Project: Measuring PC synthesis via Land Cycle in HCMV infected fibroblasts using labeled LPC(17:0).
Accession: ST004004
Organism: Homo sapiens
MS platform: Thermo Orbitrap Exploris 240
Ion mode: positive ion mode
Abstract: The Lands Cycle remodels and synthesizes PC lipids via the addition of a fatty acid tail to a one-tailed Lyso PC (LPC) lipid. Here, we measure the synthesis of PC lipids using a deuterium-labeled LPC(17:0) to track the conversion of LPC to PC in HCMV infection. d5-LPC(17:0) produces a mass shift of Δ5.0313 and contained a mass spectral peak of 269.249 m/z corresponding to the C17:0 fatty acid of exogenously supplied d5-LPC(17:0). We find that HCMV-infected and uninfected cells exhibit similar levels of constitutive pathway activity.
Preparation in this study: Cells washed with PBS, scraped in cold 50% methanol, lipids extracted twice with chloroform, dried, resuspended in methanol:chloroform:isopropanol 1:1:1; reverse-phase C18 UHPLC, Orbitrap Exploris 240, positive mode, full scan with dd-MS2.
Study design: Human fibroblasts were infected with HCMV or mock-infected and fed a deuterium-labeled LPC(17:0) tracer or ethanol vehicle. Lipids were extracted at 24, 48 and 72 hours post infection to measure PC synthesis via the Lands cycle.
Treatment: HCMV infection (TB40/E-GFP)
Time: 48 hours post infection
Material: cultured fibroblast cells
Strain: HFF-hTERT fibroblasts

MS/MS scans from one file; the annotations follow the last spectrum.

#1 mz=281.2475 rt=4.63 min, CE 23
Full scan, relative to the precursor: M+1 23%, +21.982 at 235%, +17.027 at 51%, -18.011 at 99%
67.0805 22.8
163.1478 27.8 "C12H19+"
281.2472 100.0 "C18H33O2+ (precursor)"
#2 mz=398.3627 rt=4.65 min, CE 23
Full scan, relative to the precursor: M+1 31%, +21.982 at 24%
63.9560 9.3
71.9666 9.6
116.1069 46.9 "C6H14NO+"
134.1174 60.4 "C6H16NO2+"
177.1746 9.3
190.8737 10.3
323.2947 12.5 "C21H39O2+"
360.8841 9.9
380.3525 51.3 "C24H46NO2+"
398.3626 100.0 "C24H48NO3+ (precursor)"
#3 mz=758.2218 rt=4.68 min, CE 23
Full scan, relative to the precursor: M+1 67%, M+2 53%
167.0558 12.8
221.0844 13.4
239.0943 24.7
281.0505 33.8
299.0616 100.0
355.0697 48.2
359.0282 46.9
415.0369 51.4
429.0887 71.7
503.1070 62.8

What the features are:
1 (281.2475): Composition C18H33O2+; not identified further. This ion alone may not settle the call.
2 (398.3627): C24H48NO3+; most likely C24H47NO3 as [M+H]+. No structure assigned.
3 (758.2218): Unknown.
